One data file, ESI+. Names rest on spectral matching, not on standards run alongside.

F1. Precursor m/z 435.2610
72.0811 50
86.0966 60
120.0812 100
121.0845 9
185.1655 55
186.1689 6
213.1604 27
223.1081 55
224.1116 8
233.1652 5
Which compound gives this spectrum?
C22H35N4O5+; most likely C22H34N4O5 as [M+H]+. No structure assigned. Likely class: Polypeptides. RT = 2.5 min.
Possible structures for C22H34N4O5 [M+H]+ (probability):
- CC(C)CC(NC(=O)C(N)C(C)C)C(=O)NC(Cc1ccccc1)C(=O)NCC(=O)O (in silico) 0.12
- CCC(C)C(NC(=O)C(N)C(C)C)C(=O)NC(Cc1ccccc1)C(=O)NCC(=O)O (in silico) 0.03
- something else 0.85
Peak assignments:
- 72.0811 C4H10N+
- 86.0966 C5H12N+
- 120.0812 C8H10N+
- 185.1655 C10H21N2O+
- 213.1604 C11H21N2O2+
- 223.1081 C11H15N2O3+
- 233.1652 C14H21N2O+

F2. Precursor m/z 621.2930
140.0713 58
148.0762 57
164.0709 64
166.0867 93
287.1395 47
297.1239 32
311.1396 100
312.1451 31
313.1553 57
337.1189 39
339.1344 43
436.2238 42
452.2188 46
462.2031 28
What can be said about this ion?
C33H41N4O8+; most likely C33H40N4O8 as [M+H]+. No structure assigned. Likely class: Tetrapyrroles and derivatives. RT = 3.1 min.
Peak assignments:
- 140.0713 C7H10NO2+
- 148.0762 C9H10NO+
- 164.0709 C9H10NO2+
- 166.0867 C9H12NO2+
- 287.1395 C16H19N2O3+
- 297.1239 C17H17N2O3+
- 311.1396 C18H19N2O3+
- 313.1553 C18H21N2O3+
- 337.1189 C19H17N2O4+
- 339.1344 C19H19N2O4+
- 436.2238 C25H30N3O4+
- 452.2188 C25H30N3O5+
- 462.2031 C26H28N3O5+

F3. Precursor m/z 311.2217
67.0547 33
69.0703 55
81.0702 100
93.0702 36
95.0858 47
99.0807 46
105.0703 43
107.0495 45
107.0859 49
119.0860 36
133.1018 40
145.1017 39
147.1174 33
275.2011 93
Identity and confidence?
Precursor ion composition C18H31O4+; no structure assigned. RT = 2.8 min.
Peak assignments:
- 67.0547 C5H7+
- 69.0703 C5H9+
- 81.0702 C6H9+
- 93.0702 C7H9+
- 95.0858 C7H11+
- 99.0807 C6H11O+
- 105.0703 C8H9+
- 107.0495 C7H7O+
- 107.0859 C8H11+
- 119.0860 C9H11+
- 133.1018 C10H13+
- 145.1017 C11H13+
- 147.1174 C11H15+
- 275.2011 C18H27O2+ (2 H2O lost)

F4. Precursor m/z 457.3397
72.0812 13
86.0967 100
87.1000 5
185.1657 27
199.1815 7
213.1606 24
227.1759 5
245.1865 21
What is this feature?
Composition C23H45N4O5+; not identified further. RT = 2.8 min.
Peak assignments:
- 72.0812 C4H10N+
- 86.0967 C5H12N+
- 185.1657 C10H21N2O+
- 199.1815 C11H23N2O+
- 213.1606 C11H21N2O2+
- 227.1759 C12H23N2O2+
- 245.1865 C12H25N2O3+

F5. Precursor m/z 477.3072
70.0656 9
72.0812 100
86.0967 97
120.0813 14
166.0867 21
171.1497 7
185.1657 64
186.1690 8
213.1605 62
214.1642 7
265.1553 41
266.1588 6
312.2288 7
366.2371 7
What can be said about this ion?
C25H41N4O5+; most likely C25H40N4O5 as [M+H]+. No structure assigned. Likely class: Polypeptides. RT = 2.8 min.
Possible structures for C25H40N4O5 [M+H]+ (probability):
- CCC(C)C(N)C(=O)NC(C(=O)NC(C(=O)NC(Cc1ccccc1)C(=O)O)C(C)C)C(C)C (in silico) 0.19
- CC(C)CC(N)C(=O)NC(C(=O)NC(C(=O)NC(Cc1ccccc1)C(=O)O)C(C)C)C(C)C (in silico) 0.03
- something else 0.78
Peak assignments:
- 70.0656 C4H8N+
- 72.0812 C4H10N+
- 86.0967 C5H12N+
- 120.0813 C8H10N+
- 166.0867 C9H12NO2+
- 171.1497 C9H19N2O+
- 185.1657 C10H21N2O+
- 213.1605 C11H21N2O2+
- 265.1553 C14H21N2O3+
- 312.2288 C16H30N3O3+

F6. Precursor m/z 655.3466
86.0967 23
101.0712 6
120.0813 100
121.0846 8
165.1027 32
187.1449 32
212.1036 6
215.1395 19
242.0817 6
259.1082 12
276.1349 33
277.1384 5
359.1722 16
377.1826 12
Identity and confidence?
C33H47N6O8+; most likely C33H46N6O8 as [M+H]+. No structure assigned. Likely class: Carboxylic acids and derivatives. RT = 2.9 min.
Peak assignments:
- 86.0967 C5H12N+
- 101.0712 C4H9N2O+
- 120.0813 C8H10N+
- 165.1027 C9H13N2O+
- 187.1449 C9H19N2O2+
- 212.1036 C9H14N3O3+
- 215.1395 C10H19N2O3+
- 242.0817 C14H12NO3+
- 259.1082 C14H15N2O3+
- 276.1349 C14H18N3O3+
- 377.1826 C18H25N4O5+

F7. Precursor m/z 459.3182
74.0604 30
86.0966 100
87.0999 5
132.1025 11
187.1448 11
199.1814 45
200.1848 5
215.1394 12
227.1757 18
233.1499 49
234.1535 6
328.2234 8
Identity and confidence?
C22H43N4O6+; most likely C22H42N4O6 as [M+H]+. No structure assigned. Likely class: Polypeptides. RT = 2.7 min.
Peak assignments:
- 74.0604 C3H8NO+
- 86.0966 C5H12N+
- 132.1025 C6H14NO2+
- 187.1448 C9H19N2O2+
- 199.1814 C11H23N2O+
- 215.1394 C10H19N2O3+
- 227.1757 C12H23N2O2+
- 233.1499 C10H21N2O4+
- 328.2234 C16H30N3O4+

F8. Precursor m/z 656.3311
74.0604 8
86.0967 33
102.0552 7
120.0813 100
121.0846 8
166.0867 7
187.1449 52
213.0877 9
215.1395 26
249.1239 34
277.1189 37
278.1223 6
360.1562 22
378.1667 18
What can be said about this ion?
C33H46N5O9+; most likely C33H45N5O9 as [M+H]+. No structure assigned. Likely class: Carboxylic acids and derivatives. RT = 3.0 min.
Possible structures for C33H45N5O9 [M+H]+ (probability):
- CCC(C)C(NC(=O)C(NC(=O)C(CCC(=O)O)NC(=O)C(N)Cc1ccccc1)C(C)O)C(=O)NC(Cc1ccccc1)C(=O)O (in silico) 0.07
- CC(C)CC(NC(=O)C(NC(=O)C(CCC(=O)O)NC(=O)C(N)Cc1ccccc1)C(C)O)C(=O)NC(Cc1ccccc1)C(=O)O (in silico) 0.06
- something else 0.87
Peak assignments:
- 74.0604 C3H8NO+
- 86.0967 C5H12N+
- 102.0552 C4H8NO2+
- 120.0813 C8H10N+
- 166.0867 C9H12NO2+
- 187.1449 C9H19N2O2+
- 213.0877 C9H13N2O4+
- 215.1395 C10H19N2O3+
- 249.1239 C13H17N2O3+
- 277.1189 C14H17N2O4+
- 360.1562 C18H22N3O5+
- 378.1667 C18H24N3O6+

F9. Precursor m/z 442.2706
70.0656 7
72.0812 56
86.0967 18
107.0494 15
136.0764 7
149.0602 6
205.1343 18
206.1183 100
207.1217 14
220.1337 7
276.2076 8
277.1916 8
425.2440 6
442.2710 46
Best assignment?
C25H36N3O4+; most likely C25H35N3O4 as [M+H]+. No structure assigned. Likely class: Phenols. RT = 2.3 min.
Possible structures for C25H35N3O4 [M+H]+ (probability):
- NCCCCN(CCCNC(=O)CCc1ccc(O)cc1)C(=O)CCc1ccc(O)cc1 (in silico) 0.17
- O=C(CCc1ccc(O)cc1)NCCCCNCCCNC(=O)CCc1ccc(O)cc1 (in silico) 0.03
- something else 0.80
Peak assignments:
- 70.0656 C4H8N+
- 72.0812 C4H10N+
- 86.0967 C5H12N+
- 107.0494 C7H7O+
- 136.0764 C8H10NO+
- 149.0602 C9H9O2+
- 205.1343 C12H17N2O+
- 206.1183 C12H16NO2+
- 220.1337 C13H18NO2+
- 276.2076 C16H26N3O+
- 277.1916 C16H25N2O2+
- 425.2440 C25H33N2O4+ (NH3 lost)
- 442.2710 C25H36N3O4+ (precursor)

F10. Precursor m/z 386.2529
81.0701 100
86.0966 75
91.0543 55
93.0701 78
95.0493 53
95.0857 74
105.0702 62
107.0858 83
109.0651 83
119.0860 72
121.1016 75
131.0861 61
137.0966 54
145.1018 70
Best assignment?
Composition C20H36NO6+; not identified further. RT = 3.2 min.
Peak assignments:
- 81.0701 C6H9+
- 91.0543 C7H7+
- 93.0701 C7H9+
- 95.0493 C6H7O+
- 95.0857 C7H11+
- 105.0702 C8H9+
- 107.0858 C8H11+
- 109.0651 C7H9O+
- 119.0860 C9H11+
- 121.1016 C9H13+
- 131.0861 C10H11+
- 137.0966 C9H13O+
- 145.1018 C11H13+

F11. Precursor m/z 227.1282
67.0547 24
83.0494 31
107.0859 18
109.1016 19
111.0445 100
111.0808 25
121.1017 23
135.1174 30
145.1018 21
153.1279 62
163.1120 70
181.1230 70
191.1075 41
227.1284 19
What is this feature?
Composition C12H19O4+; not identified further. May be an in-source fragment. RT = 2.9 min.
Peak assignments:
- 67.0547 C5H7+
- 83.0494 C5H7O+
- 107.0859 C8H11+
- 109.1016 C8H13+
- 111.0445 C6H7O2+
- 111.0808 C7H11O+
- 121.1017 C9H13+
- 135.1174 C10H15+ (C2H4O4 lost)
- 145.1018 C11H13+ (CH6O4 lost)
- 153.1279 C10H17O+ (C2H2O3 lost)
- 163.1120 C11H15O+ (CH2O2 + H2O lost)
- 181.1230 C11H17O2+ (CH2O2 lost)
- 191.1075 C12H15O2+ (2 H2O lost)
- 227.1284 C12H19O4+ (precursor)

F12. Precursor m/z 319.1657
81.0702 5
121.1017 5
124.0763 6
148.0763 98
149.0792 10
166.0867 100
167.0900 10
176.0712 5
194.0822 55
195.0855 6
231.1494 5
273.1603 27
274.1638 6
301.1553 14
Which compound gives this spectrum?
C17H23N2O4+; most likely C17H22N2O4 as [M+H]+. No structure assigned. RT = 2.9 min.
Peak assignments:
- 81.0702 C6H9+
- 121.1017 C9H13+
- 124.0763 C7H10NO+
- 148.0763 C9H10NO+
- 166.0867 C9H12NO2+
- 176.0712 C10H10NO2+
- 194.0822 C10H12NO3+
- 231.1494 C14H19N2O+ (C3H4O3 lost)
- 273.1603 C16H21N2O2+ (CH2O2 lost)
- 301.1553 C17H21N2O3+ (H2O lost)

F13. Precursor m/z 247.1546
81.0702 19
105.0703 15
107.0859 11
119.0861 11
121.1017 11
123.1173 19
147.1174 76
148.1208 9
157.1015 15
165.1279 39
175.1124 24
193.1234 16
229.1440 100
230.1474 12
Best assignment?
C12H23O5+; most likely C12H22O5 as [M+H]+. No structure assigned. RT = 2.8 min.
Possible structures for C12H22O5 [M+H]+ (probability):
- 3-hydroxydodecanedioic acid, O=C(O)CCCCCCCCC(O)CC(=O)O 0.30
- 6-hydroxydodecanedioic acid, O=C(O)CCCCCC(O)CCCCC(=O)O 0.08
- 5-hydroxydodecanedioic acid, O=C(O)CCCCCCC(O)CCCC(=O)O 0.05
- something else 0.57
Peak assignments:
- 81.0702 C6H9+
- 105.0703 C8H9+
- 107.0859 C8H11+
- 119.0861 C9H11+
- 121.1017 C9H13+
- 123.1173 C9H15+
- 147.1174 C11H15+
- 157.1015 C12H13+ (H10O5 lost)
- 165.1279 C11H17O+ (CH6O4 lost)
- 175.1124 C12H15O+ (H8O4 lost)
- 193.1234 C12H17O2+ (3 H2O lost)
- 229.1440 C12H21O4+ (H2O lost)

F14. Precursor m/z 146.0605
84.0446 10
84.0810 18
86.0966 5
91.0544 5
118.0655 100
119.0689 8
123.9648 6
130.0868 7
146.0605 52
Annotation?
Composition C9H8NO+; not identified further. Likely class: Indoles and derivatives. RT = 2.5 min.
Peak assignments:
- 91.0544 C7H7+ (C2HNO lost)
- 118.0655 C8H8N+ (CO lost)
- 146.0605 C9H8NO+ (precursor)

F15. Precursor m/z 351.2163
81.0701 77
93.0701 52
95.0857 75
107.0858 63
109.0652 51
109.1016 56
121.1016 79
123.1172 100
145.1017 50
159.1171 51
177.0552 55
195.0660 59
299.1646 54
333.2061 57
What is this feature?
Composition C20H31O5+; not identified further. RT = 3.2 min.
Possible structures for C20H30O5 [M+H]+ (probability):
- CC1C2=CC(=O)OC2(O)CC2C1C(O)CC1C(C)(CO)CCCC21C 0.06
- CC1=CC2C(CCC(C)(OO)C=CC(O)C(C)=CC(O)C1=O)C2(C)C 0.04
- C=C1C(O)CC2C(C)(C)CCCC2(C)C1C1C=C(C=O)CC(O)OO1 0.03
- something else 0.87
Peak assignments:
- 81.0701 C6H9+
- 93.0701 C7H9+
- 95.0857 C7H11+
- 107.0858 C8H11+
- 109.0652 C7H9O+
- 109.1016 C8H13+
- 121.1016 C9H13+
- 123.1172 C9H15+
- 145.1017 C11H13+
- 159.1171 C12H15+
- 177.0552 C10H9O3+
- 195.0660 C10H11O4+
- 299.1646 C19H23O3+ (CH8O2 lost)
- 333.2061 C20H29O4+ (H2O lost)

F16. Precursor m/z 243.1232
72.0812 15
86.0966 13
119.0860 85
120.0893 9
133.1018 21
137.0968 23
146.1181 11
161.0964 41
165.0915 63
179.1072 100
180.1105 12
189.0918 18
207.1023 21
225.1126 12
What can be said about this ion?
Formula only (level 4): ion C12H19O5+; adduct uncertain. RT = 2.2 min.
Peak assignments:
- 119.0860 C9H11+
- 133.1018 C10H13+
- 137.0968 C9H13O+
- 161.0964 C11H13O+ (CH6O4 lost)
- 165.0915 C10H13O2+ (C2H6O3 lost)
- 179.1072 C11H15O2+ (CH2O2 + H2O lost)
- 189.0918 C12H13O2+ (3 H2O lost)
- 207.1023 C12H15O3+ (2 H2O lost)
- 225.1126 C12H17O4+ (H2O lost)

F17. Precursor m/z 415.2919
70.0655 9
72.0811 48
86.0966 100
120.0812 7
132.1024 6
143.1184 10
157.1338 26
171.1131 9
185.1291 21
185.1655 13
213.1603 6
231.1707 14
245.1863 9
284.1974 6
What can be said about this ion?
C20H39N4O5+; most likely C20H38N4O5 as [M+H]+. No structure assigned. Likely class: Polypeptides. RT = 2.5 min.
Possible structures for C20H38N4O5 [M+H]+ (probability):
- CCC(C)C(NC(=O)C(NC(=O)C(NC(=O)C(C)N)C(C)CC)C(C)C)C(=O)O (in silico) 0.07
- CCC(C)C(NC(=O)C(C)N)C(=O)NC(C(=O)NC(CC(C)C)C(=O)O)C(C)C (in silico) 0.03
- something else 0.90
Peak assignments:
- 70.0655 C4H8N+
- 72.0811 C4H10N+
- 86.0966 C5H12N+
- 120.0812 C8H10N+
- 132.1024 C6H14NO2+
- 143.1184 C7H15N2O+
- 157.1338 C8H17N2O+
- 171.1131 C8H15N2O2+
- 185.1291 C9H17N2O2+
- 185.1655 C10H21N2O+
- 213.1603 C11H21N2O2+
- 231.1707 C11H23N2O3+
- 245.1863 C12H25N2O3+
- 284.1974 C14H26N3O3+

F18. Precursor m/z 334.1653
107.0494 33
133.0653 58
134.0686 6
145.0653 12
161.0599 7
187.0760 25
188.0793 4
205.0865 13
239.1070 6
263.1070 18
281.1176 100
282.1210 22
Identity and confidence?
C18H24NO5+; most likely C18H20O5 as [M+NH4]+. No structure assigned. RT = 2.7 min.
Peak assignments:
- 107.0494 C7H7O+
- 133.0653 C9H9O+
- 145.0653 C10H9O+
- 161.0599 C10H9O2+
- 187.0760 C12H11O2+
- 205.0865 C12H13O3+
- 239.1070 C16H15O2+ (C2H9NO3 lost)
- 263.1070 C18H15O2+ (H9NO3 lost)
- 281.1176 C18H17O3+ (2 H2O + NH3 lost)

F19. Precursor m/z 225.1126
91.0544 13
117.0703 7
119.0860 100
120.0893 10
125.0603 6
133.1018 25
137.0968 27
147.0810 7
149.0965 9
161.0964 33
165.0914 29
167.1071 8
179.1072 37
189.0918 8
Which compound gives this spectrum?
Composition C12H17O4+; not identified further. RT = 2.2 min.
Peak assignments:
- 91.0544 C7H7+
- 117.0703 C9H9+
- 119.0860 C9H11+
- 125.0603 C7H9O2+
- 133.1018 C10H13+ (C2H4O4 lost)
- 137.0968 C9H13O+ (C3H4O3 lost)
- 147.0810 C10H11O+ (C2H6O3 lost)
- 149.0965 C10H13O+ (C2H4O3 lost)
- 161.0964 C11H13O+ (CH2O2 + H2O lost)
- 165.0914 C10H13O2+ (C2H4O2 lost)
- 167.1071 C10H15O2+ (C2H2O2 lost)
- 179.1072 C11H15O2+ (CH2O2 lost)
- 189.0918 C12H13O2+ (2 H2O lost)

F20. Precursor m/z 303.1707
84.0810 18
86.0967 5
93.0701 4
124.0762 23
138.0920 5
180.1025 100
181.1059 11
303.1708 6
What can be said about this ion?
Tentative composition C17H23N2O3+. RT = 2.6 min.
Peak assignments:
- 84.0810 C5H10N+
- 86.0967 C5H12N+
- 93.0701 C7H9+
- 124.0762 C7H10NO+
- 138.0920 C8H12NO+
- 180.1025 C10H14NO2+
- 303.1708 C17H23N2O3+ (precursor)

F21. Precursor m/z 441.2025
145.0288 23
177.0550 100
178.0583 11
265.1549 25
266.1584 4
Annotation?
Putatively Diferuloyl putrescine (C24H28N2O6, [M+H]+): COc1cc(C=CC(=O)NCCCCNC(=O)C=Cc2ccc(O)c(OC)c2)ccc1O. Class: Benzenoids / Phenols. RT = 3.1 min.
Peak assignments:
- 145.0288 C9H5O2+
- 177.0550 C10H9O3+ feruloyl acylium
- 265.1549 C14H21N2O3+ (piece *NCCCCNC(=O)C=Cc1ccc(O)c(OC)c1)

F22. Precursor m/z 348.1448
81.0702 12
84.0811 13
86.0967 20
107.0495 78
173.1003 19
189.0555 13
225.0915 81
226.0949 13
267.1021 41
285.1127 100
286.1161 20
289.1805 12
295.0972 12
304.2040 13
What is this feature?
Composition C18H22NO6+; not identified further. RT = 2.7 min.
Peak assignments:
- 81.0702 C6H9+
- 107.0495 C7H7O+
- 189.0555 C11H9O3+
- 225.0915 C15H13O2+
- 267.1021 C17H15O3+ (CH7NO3 lost)
- 285.1127 C17H17O4+ (CH5NO2 lost)
- 295.0972 C18H15O4+ (2 H2O + NH3 lost)

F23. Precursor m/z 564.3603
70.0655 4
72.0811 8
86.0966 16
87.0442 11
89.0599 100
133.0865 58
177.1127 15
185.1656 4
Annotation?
Composition C24H54NO13+; not identified further. Likely class: Organooxygen compounds. RT = 2.4 min.
Peak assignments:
- 87.0442 C4H7O2+
- 89.0599 C4H9O2+
- 133.0865 C6H13O3+
- 177.1127 C8H17O4+

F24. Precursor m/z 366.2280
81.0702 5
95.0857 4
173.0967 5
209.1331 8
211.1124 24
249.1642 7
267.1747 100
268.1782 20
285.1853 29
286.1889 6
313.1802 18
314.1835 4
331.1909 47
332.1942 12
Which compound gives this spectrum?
C20H32NO5+; most likely C20H28O5 as [M+NH4]+. No structure assigned. Likely class: Prenol lipids. RT = 3.3 min.
Peak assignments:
- 81.0702 C6H9+
- 95.0857 C7H11+
- 173.0967 C12H13O+
- 249.1642 C19H21+
- 267.1747 C19H23O+ (CH9NO4 lost)
- 285.1853 C19H25O2+ (CH7NO3 lost)
- 313.1802 C20H25O3+ (2 H2O + NH3 lost)
- 331.1909 C20H27O4+ (H2O + NH3 lost)

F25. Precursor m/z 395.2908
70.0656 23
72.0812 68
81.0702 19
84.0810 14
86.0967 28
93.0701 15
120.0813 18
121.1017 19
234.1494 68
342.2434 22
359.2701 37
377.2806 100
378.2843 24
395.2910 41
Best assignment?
C22H39N2O4+; most likely C22H38N2O4 as [M+H]+. No structure assigned. RT = 2.8 min.
Peak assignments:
- 70.0656 C4H8N+
- 72.0812 C4H10N+
- 81.0702 C6H9+
- 84.0810 C5H10N+
- 86.0967 C5H12N+
- 93.0701 C7H9+
- 120.0813 C8H10N+
- 121.1017 C9H13+
- 234.1494 C14H20NO2+
- 342.2434 C22H32NO2+ (2 H2O + NH3 lost)
- 359.2701 C22H35N2O2+ (2 H2O lost)
- 377.2806 C22H37N2O3+ (H2O lost)
- 395.2910 C22H39N2O4+ (precursor)

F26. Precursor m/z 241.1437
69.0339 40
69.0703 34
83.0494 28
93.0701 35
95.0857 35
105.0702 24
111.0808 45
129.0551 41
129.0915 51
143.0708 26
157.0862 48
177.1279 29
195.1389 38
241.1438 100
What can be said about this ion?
C13H21O4+; most likely C13H20O4 as [M+H]+. No structure assigned. RT = 2.6 min.
Peak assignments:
- 69.0339 C4H5O+
- 69.0703 C5H9+
- 83.0494 C5H7O+
- 93.0701 C7H9+
- 95.0857 C7H11+
- 105.0702 C8H9+
- 111.0808 C7H11O+
- 129.0551 C6H9O3+
- 129.0915 C7H13O2+
- 143.0708 C7H11O3+ (C6H10O lost)
- 157.0862 C8H13O3+ (C5H8O lost)
- 177.1279 C12H17O+ (CH2O2 + H2O lost)
- 195.1389 C12H19O2+ (CH2O2 lost)
- 241.1438 C13H21O4+ (precursor)

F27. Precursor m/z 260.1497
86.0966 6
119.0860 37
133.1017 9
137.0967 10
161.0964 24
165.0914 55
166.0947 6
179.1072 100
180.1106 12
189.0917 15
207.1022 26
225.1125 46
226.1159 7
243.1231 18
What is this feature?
Composition C12H22NO5+; not identified further. RT = 2.3 min.
Peak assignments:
- 119.0860 C9H11+
- 133.1017 C10H13+
- 137.0967 C9H13O+
- 161.0964 C11H13O+ (CH9NO4 lost)
- 165.0914 C10H13O2+ (C2H9NO3 lost)
- 179.1072 C11H15O2+ (CH7NO3 lost)
- 189.0917 C12H13O2+ (H9NO3 lost)
- 207.1022 C12H15O3+ (2 H2O + NH3 lost)
- 225.1125 C12H17O4+ (H2O + NH3 lost)
- 243.1231 C12H19O5+ (NH3 lost)

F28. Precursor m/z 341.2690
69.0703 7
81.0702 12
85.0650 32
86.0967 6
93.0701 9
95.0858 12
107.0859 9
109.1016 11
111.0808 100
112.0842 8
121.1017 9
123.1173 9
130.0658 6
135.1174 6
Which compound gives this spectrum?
C20H37O4+; most likely C20H36O4 as [M+H]+. No structure assigned. RT = 3.0 min.
Peak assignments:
- 69.0703 C5H9+
- 81.0702 C6H9+
- 85.0650 C5H9O+
- 93.0701 C7H9+
- 95.0858 C7H11+
- 107.0859 C8H11+
- 109.1016 C8H13+
- 111.0808 C7H11O+
- 121.1017 C9H13+
- 123.1173 C9H15+
- 135.1174 C10H15+

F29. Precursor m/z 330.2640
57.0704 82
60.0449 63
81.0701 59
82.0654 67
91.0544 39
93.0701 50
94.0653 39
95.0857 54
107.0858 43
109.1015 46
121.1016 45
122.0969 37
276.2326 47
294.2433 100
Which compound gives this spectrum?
C18H36NO4+; most likely C18H35NO4 as [M+H]+. No structure assigned. RT = 3.2 min.
Peak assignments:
- 57.0704 C4H9+
- 60.0449 C2H6NO+
- 81.0701 C6H9+
- 82.0654 C5H8N+
- 91.0544 C7H7+
- 93.0701 C7H9+
- 94.0653 C6H8N+
- 95.0857 C7H11+
- 107.0858 C8H11+
- 109.1015 C8H13+
- 121.1016 C9H13+
- 122.0969 C8H12N+
- 276.2326 C18H30NO+ (3 H2O lost)
- 294.2433 C18H32NO2+ (2 H2O lost)

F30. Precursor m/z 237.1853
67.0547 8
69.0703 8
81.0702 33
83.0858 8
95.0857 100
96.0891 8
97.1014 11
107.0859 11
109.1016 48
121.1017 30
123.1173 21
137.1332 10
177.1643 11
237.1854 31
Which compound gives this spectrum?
C15H25O2+; most likely C15H24O2 as [M+H]+. No structure assigned. RT = 2.9 min.
Peak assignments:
- 67.0547 C5H7+
- 69.0703 C5H9+
- 81.0702 C6H9+
- 83.0858 C6H11+
- 95.0857 C7H11+
- 97.1014 C7H13+
- 107.0859 C8H11+
- 109.1016 C8H13+
- 121.1017 C9H13+
- 123.1173 C9H15+
- 137.1332 C10H17+
- 177.1643 C13H21+ (C2H4O2 lost)
- 237.1854 C15H25O2+ (precursor)

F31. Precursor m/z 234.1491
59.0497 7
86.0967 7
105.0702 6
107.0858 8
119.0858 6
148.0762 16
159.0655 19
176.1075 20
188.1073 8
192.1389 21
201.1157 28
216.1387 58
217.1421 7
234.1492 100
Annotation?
Composition C14H20NO2+; not identified further. RT = 2.7 min.
Peak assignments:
- 59.0497 C3H7O+
- 86.0967 C5H12N+
- 105.0702 C8H9+
- 107.0858 C8H11+
- 119.0858 C9H11+
- 148.0762 C9H10NO+ (C5H10O lost)
- 176.1075 C11H14NO+ (C3H6O lost)
- 188.1073 C12H14NO+ (C2H6O lost)
- 192.1389 C12H18NO+ (C2H2O lost)
- 201.1157 C13H15NO+•
- 216.1387 C14H18NO+ (H2O lost)
- 234.1492 C14H20NO2+ (precursor)

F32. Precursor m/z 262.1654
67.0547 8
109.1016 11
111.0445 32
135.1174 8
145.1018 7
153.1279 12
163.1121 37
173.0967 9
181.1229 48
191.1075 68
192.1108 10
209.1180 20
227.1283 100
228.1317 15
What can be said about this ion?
Composition C12H24NO5+; not identified further. RT = 3.0 min.
Peak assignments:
- 67.0547 C5H7+
- 109.1016 C8H13+
- 111.0445 C6H7O2+
- 135.1174 C10H15+
- 145.1018 C11H13+
- 153.1279 C10H17O+
- 163.1121 C11H15O+ (CH9NO4 lost)
- 173.0967 C12H13O+ (H11NO4 lost)
- 181.1229 C11H17O2+ (CH7NO3 lost)
- 191.1075 C12H15O2+ (H9NO3 lost)
- 209.1180 C12H17O3+ (2 H2O + NH3 lost)
- 227.1283 C12H19O4+ (H2O + NH3 lost)

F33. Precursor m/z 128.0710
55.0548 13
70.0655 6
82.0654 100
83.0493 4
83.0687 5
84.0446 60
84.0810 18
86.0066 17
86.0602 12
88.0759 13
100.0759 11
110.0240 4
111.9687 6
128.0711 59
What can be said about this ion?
Composition C6H10NO2+; not identified further. Likely class: Carboxylic acids and derivatives. RT = 3.2 min.
Possible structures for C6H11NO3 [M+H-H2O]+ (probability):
- Allysine, NC(CCCC=O)C(=O)O 0.07
- 5-oxo-norleucine, CC(=O)CCC(N)C(=O)O 0.04
- 4-amino-5-oxohexanoic acid, CC(=O)C(N)CCC(=O)O 0.04
- something else 0.85
Peak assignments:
- 55.0548 C4H7+ (C2H3NO2 lost)
- 70.0655 C4H8N+ (C2H2O2 lost)
- 82.0654 C5H8N+ (CH2O2 lost)
- 83.0493 C5H7O+ (CH3NO lost)
- 84.0446 C4H6NO+ (C2H4O lost)
- 84.0810 C5H10N+ (CO2 lost)
- 86.0602 C4H8NO+ (C2H2O lost)
- 100.0759 C5H10NO+ (CO lost)
- 128.0711 C6H10NO2+ (precursor)

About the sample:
Sample origin: Mus musculus
MS platform: Q-Exactive
Study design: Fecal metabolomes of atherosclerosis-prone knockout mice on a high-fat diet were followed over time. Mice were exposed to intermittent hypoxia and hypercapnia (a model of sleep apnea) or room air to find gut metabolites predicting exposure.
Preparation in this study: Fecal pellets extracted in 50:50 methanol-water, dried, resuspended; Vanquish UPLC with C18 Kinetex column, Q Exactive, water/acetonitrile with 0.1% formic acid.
Material: feces
Study: assorted dataset
Accession: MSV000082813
